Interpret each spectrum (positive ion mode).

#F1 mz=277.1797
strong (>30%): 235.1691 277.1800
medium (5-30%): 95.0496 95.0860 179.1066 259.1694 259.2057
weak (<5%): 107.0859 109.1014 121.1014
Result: Fragments: 259.1694 C17H23O2+, 235.1691 C15H23O2+, 179.1066 C11H15O2+, 107.0859 C8H11+, 95.0860 C7H11+, 95.0496 C6H7O+. Ion formula C17H25O3+; adduct and structure open. Elutes at 623 s.

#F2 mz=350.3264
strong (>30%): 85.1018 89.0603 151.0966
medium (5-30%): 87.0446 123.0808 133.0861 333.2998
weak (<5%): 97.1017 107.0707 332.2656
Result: Likely formula C19H40O4 ([M+NH4]+, ion C19H44NO4+). Likely class: Organooxygen compounds. Elutes at 651 s.
Structure candidates for C19H40O4 [M+NH4]+, most likely first: 0.46 2-[2-(2-tridecoxyethoxy)ethoxy]ethanol, CCCCCCCCCCCCCOCCOCCOCCO; 0.05 2-[2-[2-(11-methyldodecoxy)ethoxy]ethoxy]ethanol, CC(C)CCCCCCCCCCOCCOCCOCCO; 0.03 CCCCCCCCCCCCOCCCOCCOCCO (in silico); 0.46 other

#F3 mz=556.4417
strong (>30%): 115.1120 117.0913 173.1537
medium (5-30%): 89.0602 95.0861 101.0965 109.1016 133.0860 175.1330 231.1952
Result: Peaks explained: 173.1537 C10H21O2+, 117.0913 C6H13O2+, 115.1120 C7H15O+, 89.0602 C4H9O2+. Likely formula C28H58O9 ([M+NH4]+, ion C28H62NO9+). Likely class: Organooxygen compounds. Elutes at 632 s.

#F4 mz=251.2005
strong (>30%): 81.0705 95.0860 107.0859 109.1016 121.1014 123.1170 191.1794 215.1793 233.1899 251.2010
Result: Assigned ions: 233.1899 C16H25O+, 191.1794 C14H23+, 109.1016 C8H13+, 95.0860 C7H11+. Likely formula C16H26O2 ([M+H]+, ion C16H27O2+). Elutes at 630 s.
Structure candidates for C16H26O2 [M+H]+, most likely first: 0.23 Sclareolide, CC1(C)CCCC2(C)C1CCC1(C)OC(=O)CC12; 0.77 other

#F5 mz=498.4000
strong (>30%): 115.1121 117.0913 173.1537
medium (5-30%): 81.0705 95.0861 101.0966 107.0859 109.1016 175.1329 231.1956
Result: Likely formula C25H52O8 ([M+NH4]+, ion C25H56NO8+). Likely class: Organooxygen compounds. Elutes at 618 s.
Structure candidates for C25H52O8 [M+NH4]+, most likely first: 0.30 CCCCOCC(C)OCC(C)OCC(C)OCC(C)OCC(C)OCC(C)OCC(C)O; 0.05 CC(C)COC(C)COC(C)COC(C)COC(C)COC(C)COC(C)COC(C)CO; 0.04 CCCCOC(C)COC(C)COC(C)COC(C)COC(C)COC(C)COC(C)CO; 0.61 other

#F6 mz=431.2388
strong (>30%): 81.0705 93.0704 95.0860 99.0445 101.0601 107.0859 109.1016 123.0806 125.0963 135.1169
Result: Peaks explained: 109.1016 C8H13+, 107.0859 C8H11+, 99.0445 C5H7O2+. Ion C23H36NaO6+; neutral C23H36O6, RDBE 6; structure open. Elutes at 616 s.

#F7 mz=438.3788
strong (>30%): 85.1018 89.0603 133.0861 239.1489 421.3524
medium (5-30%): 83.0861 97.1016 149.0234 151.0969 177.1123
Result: Peaks explained: 421.3524 C23H49O6+, 239.1489 C10H23O6+, 85.1018 C6H13+. Likely formula C23H48O6 ([M+NH4]+, ion C23H52NO6+). Likely class: Organooxygen compounds. Elutes at 650 s.
Structure candidates for C23H48O6 [M+NH4]+, most likely first: 0.30 2-[2-[2-[2-(2-tridecoxyethoxy)ethoxy]ethoxy]ethoxy]ethanol, CCCCCCCCCCCCCOCCOCCOCCOCCOCCO; 0.70 other

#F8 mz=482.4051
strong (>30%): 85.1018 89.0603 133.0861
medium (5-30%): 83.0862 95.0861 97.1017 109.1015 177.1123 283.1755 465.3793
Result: Peaks explained: 465.3793 C25H53O7+, 283.1755 C12H27O7+, 109.1015 C8H13+, 95.0861 C7H11+, 85.1018 C6H13+, 83.0862 C6H11+. Likely formula C25H52O7 ([M+NH4]+, ion C25H56NO7+). Likely class: Organooxygen compounds. Elutes at 648 s.
Structure candidates for C25H52O7 [M+NH4]+, most likely first: 0.30 CCCCCCCCCCCCCOCCOCCOCCOCCOCCOCCO; 0.09 CC(C)CCCCCCCCCCOCCOCCOCCOCCOCCOCCO; 0.61 other

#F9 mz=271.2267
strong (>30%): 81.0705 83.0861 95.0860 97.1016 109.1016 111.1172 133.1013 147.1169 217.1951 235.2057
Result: Main product ions: 97.1016 C7H13+, 95.0860 C7H11+, 81.0705 C6H9+. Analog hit: 12-Hydroxy lauric acid | O=C(O)CCCCCCCCCCCO | [M+H]+ | delta +54.0470 | +C4H6. 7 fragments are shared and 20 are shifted. So [M+H]+ of C16H30O3. The scaffold is a hypothesis. Elutes at 622 s.

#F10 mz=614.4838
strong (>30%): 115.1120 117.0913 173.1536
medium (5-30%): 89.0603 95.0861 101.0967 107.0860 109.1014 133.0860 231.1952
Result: Fragments: 173.1536 C10H21O2+, 117.0913 C6H13O2+, 115.1120 C7H15O+. Likely formula C31H64O10 ([M+NH4]+, ion C31H68NO10+). Likely class: Organooxygen compounds. Elutes at 644 s.
Structure candidates for C31H64O10 [M+NH4]+, most likely first: 0.43 CCCCOCC(C)OCC(C)OCC(C)OCC(C)OCC(C)OCC(C)OCC(C)OCC(C)OCC(C)O; 0.14 CCCCOC(C)COC(C)COC(C)COC(C)COC(C)COC(C)COC(C)COC(C)COC(C)CO; 0.43 other

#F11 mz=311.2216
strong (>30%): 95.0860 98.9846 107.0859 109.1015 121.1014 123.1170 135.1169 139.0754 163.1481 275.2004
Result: Ion formula C18H31O4+; adduct and structure open. Elutes at 615 s.

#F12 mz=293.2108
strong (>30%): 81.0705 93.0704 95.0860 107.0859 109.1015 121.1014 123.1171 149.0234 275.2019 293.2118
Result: Assigned ions: 109.1015 C8H13+, 107.0859 C8H11+, 95.0860 C7H11+, 81.0705 C6H9+. Ion formula C18H29O3+; adduct and structure open. Elutes at 626 s.

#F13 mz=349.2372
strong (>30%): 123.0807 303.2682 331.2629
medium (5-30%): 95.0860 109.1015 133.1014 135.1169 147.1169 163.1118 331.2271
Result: Fragments: 163.1118 C11H15O+, 147.1169 C11H15+, 109.1015 C8H13+. Ion formula C21H33O4+; adduct and structure open. Elutes at 649 s.

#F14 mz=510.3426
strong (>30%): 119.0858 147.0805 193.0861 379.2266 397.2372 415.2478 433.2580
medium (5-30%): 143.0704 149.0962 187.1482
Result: Fragment formulas: 415.2478 C25H35O5+, 397.2372 C25H33O4+, 379.2266 C25H31O3+, 193.0861 C11H13O3+, 147.0805 C10H11O+, 119.0858 C9H11+. Ion formula C28H48NO7+; adduct and structure open. Elutes at 648 s.

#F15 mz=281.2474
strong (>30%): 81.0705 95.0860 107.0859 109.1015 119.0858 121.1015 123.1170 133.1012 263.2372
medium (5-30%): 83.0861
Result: Ion formula C18H33O2+; adduct and structure open. Likely class: Fatty Acyls. Elutes at 629 s.

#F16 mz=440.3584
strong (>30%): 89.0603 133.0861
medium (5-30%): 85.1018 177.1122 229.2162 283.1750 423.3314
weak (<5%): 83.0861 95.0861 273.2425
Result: Likely formula C22H46O7 ([M+NH4]+, ion C22H50NO7+). Likely class: Organooxygen compounds. Elutes at 618 s.
Structure candidates for C22H46O7 [M+NH4]+, most likely first: 0.45 CCCCCCCCCCOCCOCCOCCOCCOCCOCCO; 0.06 CC(C)CCCCCCCOCCOCCOCCOCCOCCOCCO; 0.49 other

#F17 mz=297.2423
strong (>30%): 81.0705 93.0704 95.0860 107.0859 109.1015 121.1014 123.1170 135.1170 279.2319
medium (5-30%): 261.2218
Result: Ion formula C18H33O3+; adduct and structure open. Elutes at 631 s.

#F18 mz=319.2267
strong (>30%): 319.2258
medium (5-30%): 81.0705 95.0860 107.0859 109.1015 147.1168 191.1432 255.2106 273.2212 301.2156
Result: Ion formula C20H31O3+; adduct and structure open. Likely class: Prenol lipids. Elutes at 621 s.

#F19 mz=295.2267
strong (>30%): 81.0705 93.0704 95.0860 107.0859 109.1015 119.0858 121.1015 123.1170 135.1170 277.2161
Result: Ion formula C18H31O3+; adduct and structure open. Elutes at 623 s.

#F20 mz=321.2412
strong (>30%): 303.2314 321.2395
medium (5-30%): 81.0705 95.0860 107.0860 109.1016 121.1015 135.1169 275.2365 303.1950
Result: No annotation. Elutes at 626 s.

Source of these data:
Source given for the study: Lingulodinium
MS platform: Q Exactive
Study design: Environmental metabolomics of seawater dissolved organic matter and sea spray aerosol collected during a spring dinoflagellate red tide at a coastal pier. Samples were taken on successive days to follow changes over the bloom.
Sample metadata: setting: coastal pier, red tide bloom; material: sea spray aerosol (PPL extracted); method: positive mode
Project: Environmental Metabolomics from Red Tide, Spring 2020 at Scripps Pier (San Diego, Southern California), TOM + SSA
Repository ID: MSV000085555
